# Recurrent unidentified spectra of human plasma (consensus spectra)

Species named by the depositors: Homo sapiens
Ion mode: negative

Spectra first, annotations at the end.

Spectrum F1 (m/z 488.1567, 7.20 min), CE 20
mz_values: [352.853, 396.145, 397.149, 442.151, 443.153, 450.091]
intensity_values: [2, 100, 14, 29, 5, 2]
assignment: [null, "C22H22NO6- loss of C2H4O4", null, "C23H24NO8- loss of CH2O2", null, null]
Spectrum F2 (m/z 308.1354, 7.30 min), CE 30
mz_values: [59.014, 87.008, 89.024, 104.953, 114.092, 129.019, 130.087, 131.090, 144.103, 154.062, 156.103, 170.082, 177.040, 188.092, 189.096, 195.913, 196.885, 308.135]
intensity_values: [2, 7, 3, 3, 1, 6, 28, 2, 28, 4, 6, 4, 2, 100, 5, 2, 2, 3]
assignment: [null, "C3H3O3-", null, null, null, "C5H5O4-", "C6H12NO2-", null, "C7H14NO2-", null, "C8H14NO2-", null, null, "C8H14NO4-", null, null, null, "precursor"]
Spectrum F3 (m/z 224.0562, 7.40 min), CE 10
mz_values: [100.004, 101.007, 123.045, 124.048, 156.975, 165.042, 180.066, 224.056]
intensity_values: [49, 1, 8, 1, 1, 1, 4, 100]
assignment: ["C3H2NO3-", null, "C7H7O2-", null, null, null, "C9H10NO3- loss of CO2", "precursor"]
Spectrum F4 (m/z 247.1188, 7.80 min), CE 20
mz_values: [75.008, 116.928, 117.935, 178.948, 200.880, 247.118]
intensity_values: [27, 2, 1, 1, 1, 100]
assignment: ["C2H3O3-", null, null, null, null, "precursor"]
Spectrum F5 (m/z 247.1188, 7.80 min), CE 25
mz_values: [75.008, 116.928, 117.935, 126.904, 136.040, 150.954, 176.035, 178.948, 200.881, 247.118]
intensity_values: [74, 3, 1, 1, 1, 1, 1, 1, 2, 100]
assignment: ["C2H3O3-", null, null, null, null, null, null, null, null, "precursor"]
Spectrum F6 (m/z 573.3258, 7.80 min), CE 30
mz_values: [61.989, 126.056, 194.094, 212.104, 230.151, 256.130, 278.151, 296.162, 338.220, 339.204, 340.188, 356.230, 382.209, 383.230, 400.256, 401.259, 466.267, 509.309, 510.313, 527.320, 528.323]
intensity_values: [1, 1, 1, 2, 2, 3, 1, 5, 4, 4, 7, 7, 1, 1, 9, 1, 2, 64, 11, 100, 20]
assignment: [null, null, null, null, null, null, null, "C14H22N3O4-", null, null, "C16H26N3O5-", "C16H30N5O4-", null, null, "C18H34N5O5-", null, null, "C24H41N6O6- loss of CH2O2 + H2O", null, "C24H43N6O7- loss of CH2O2", null]
Spectrum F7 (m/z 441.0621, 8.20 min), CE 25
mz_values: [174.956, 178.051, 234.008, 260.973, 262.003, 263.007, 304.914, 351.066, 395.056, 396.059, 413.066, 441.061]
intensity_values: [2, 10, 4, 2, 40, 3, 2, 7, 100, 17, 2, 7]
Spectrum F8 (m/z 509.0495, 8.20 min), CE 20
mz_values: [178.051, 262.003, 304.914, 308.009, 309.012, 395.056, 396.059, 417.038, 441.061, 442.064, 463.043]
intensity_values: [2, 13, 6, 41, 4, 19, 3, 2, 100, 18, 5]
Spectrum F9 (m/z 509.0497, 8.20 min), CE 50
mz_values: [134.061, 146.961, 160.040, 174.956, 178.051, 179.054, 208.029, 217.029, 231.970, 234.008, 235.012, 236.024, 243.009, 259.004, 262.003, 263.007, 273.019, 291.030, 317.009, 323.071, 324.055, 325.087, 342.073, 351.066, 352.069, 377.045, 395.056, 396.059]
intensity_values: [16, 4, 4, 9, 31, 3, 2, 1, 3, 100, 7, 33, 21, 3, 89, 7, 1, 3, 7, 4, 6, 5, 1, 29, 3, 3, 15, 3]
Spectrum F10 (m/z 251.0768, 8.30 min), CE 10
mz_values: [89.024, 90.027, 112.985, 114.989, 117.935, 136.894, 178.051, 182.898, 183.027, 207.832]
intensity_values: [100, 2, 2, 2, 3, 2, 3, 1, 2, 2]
assignment: ["C3H5O3-", null, null, null, null, null, null, null, null, null]
Spectrum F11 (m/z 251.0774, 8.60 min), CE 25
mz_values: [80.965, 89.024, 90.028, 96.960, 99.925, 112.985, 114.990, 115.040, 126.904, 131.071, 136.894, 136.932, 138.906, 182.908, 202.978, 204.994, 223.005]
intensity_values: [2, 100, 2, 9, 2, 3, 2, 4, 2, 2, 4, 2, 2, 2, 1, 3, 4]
assignment: [null, "C3H5O3-", null, null, null, null, null, "C5H7O3-", null, null, null, null, null, null, null, null, null]
Spectrum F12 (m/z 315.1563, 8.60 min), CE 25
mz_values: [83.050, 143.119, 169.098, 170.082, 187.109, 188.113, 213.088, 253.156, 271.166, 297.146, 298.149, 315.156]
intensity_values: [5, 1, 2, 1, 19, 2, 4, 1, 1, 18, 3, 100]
assignment: ["C5H7O-", "C7H15N2O-", "C8H13N2O2-", null, "C8H15N2O3-", null, "C9H13N2O4-", "C13H21N2O3- loss of CH2O3", "C13H23N2O4- loss of CO2", "C14H21N2O5- loss of H2O", null, "precursor"]
Spectrum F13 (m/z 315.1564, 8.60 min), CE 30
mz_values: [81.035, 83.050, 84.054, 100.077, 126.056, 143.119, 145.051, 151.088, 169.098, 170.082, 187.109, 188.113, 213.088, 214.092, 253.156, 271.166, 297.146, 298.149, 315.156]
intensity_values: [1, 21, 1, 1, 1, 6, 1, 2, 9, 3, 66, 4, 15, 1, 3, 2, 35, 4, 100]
assignment: ["C5H5O-", "C5H7O-", null, null, null, null, "C6H9O4-", null, null, null, "C8H15N2O3-", null, "C9H13N2O4-", null, "C13H21N2O3- loss of CH2O3", "C13H23N2O4- loss of CO2", "C14H21N2O5- loss of H2O", null, "precursor"]
Spectrum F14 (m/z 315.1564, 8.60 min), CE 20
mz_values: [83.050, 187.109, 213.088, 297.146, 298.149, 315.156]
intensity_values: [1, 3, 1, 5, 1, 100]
assignment: ["C5H7O-", "C8H15N2O3-", "C9H13N2O4-", "C14H21N2O5- loss of H2O", null, "precursor"]
Spectrum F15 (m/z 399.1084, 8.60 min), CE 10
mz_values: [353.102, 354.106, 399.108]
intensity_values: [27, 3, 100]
assignment: ["C20H17O6- loss of CH2O2", null, "precursor"]
Spectrum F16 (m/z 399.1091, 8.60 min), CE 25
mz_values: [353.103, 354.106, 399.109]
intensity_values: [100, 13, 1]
assignment: ["C20H17O6- loss of CH2O2", null, "precursor"]
Spectrum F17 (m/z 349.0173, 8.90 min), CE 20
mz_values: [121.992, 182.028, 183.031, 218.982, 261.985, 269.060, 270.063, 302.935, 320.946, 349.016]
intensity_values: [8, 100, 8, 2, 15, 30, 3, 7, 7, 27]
assignment: ["C2H4NO3S-", "C8H8NO2S-", null, null, "C8H8NO5S2- loss of C3H5NO2", "C11H13N2O4S- loss of SO3", null, null, null, "precursor"]
Spectrum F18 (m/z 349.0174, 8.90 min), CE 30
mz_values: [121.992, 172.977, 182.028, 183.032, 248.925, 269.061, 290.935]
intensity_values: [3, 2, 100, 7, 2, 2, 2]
assignment: [null, null, "C8H8NO2S-", null, null, null, null]
Spectrum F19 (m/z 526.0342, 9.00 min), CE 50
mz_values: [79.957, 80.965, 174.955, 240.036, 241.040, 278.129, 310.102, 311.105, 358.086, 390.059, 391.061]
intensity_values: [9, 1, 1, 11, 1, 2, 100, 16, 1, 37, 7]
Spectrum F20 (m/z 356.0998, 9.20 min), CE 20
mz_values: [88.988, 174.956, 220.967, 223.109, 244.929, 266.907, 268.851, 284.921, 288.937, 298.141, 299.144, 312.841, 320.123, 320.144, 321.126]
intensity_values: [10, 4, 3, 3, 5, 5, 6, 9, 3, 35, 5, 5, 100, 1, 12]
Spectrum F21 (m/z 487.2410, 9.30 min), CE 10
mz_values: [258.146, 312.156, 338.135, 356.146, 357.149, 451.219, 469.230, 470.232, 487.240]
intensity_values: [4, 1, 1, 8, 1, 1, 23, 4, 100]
assignment: ["C11H20N3O4-", null, null, "C15H22N3O7-", null, null, "C21H33N4O8- loss of H2O", null, "precursor"]
Spectrum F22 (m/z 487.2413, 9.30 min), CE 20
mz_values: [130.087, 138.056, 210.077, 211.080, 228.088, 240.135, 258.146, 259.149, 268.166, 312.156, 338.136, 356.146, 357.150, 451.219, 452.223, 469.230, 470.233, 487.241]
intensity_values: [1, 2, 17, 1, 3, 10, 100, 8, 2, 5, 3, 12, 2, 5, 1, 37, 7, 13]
assignment: [null, null, "C10H12NO4-", null, null, "C11H18N3O3-", "C11H20N3O4-", null, null, "C14H22N3O5-", null, "C15H22N3O7-", null, "C21H31N4O7- loss of 2 H2O", null, "C21H33N4O8- loss of H2O", null, "precursor"]

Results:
F1 (488.1567): Ion formula probably C24H26NO10-.
F2 (308.1354): Ion formula probably C12H22NO8-.
F3 (224.0562): Ion formula C10H10NO5-; adduct and structure open. Likely class: Carboxylic acids and derivatives.
F4 (247.1188): Ion formula C11H19O6-; adduct and structure open.
F5 (247.1188): Ion formula C11H19O6-; adduct and structure open.
F6 (573.3258): Ion formula probably C25H45N6O9-.
F7 (441.0621): No confident match or formula.
F8 (509.0495): No annotation.
F9 (509.0497): No annotation.
F10 (251.0768): Ion formula C9H15O8-; adduct and structure open.
F11 (251.0774): Ion formula C9H15O8-; adduct and structure open.
F12 (315.1563): Likely formula C14H24N2O6 ([M-H]-, ion C14H23N2O6-).
Ranked candidates for C14H24N2O6 [M-H]-: O=C(O)CCCCC(=O)NCCNC(=O)CCCCC(=O)O 0.24; other 0.76
F13 (315.1564): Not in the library, but it fragments like Adipoylglycine (O=C(O)CCCCC(=O)NCC(=O)O) offset by +113.0841 = +C6H11NO. Ion C14H23N2O6-, neutral C14H24N2O6. The scaffold is a hypothesis.
F14 (315.1564): Likely formula C14H24N2O6 ([M-H]-, ion C14H23N2O6-).
Ranked candidates for C14H24N2O6 [M-H]-: O=C(O)CCCCC(=O)NCCNC(=O)CCCCC(=O)O 0.24; other 0.76
F15 (399.1084): Ion formula C21H19O8-; adduct and structure open.
F16 (399.1091): Ion formula C21H19O8-; adduct and structure open.
F17 (349.0173): Likely formula C11H14N2O7S2 ([M-H]-, ion C11H13N2O7S2-).
Ranked candidates for C11H14N2O7S2 [M-H]-: CC(=O)Nc1ccc(OS(=O)(=O)O)c(SCC(N)C(=O)O)c1 (in silico) 0.16; NC(CSC(Cc1ccc(OS(=O)(=O)O)cc1)=NO)C(=O)O (in silico) 0.03; other 0.81
F18 (349.0174): Likely formula C11H14N2O7S2 ([M-H]-, ion C11H13N2O7S2-). Likely class: Carboxylic acids and derivatives.
Ranked candidates for C11H14N2O7S2 [M-H]-: CC(=O)Nc1ccc(OS(=O)(=O)O)c(SCC(N)C(=O)O)c1 (in silico) 0.16; NC(CSC(Cc1ccc(OS(=O)(=O)O)cc1)=NO)C(=O)O (in silico) 0.03; other 0.81
F19 (526.0342): No annotation.
F20 (356.0998): No confident match or formula.
F21 (487.2410): Likely formula C21H36N4O9 ([M-H]-, ion C21H35N4O9-).
F22 (487.2413): Likely formula C21H36N4O9 ([M-H]-, ion C21H35N4O9-).
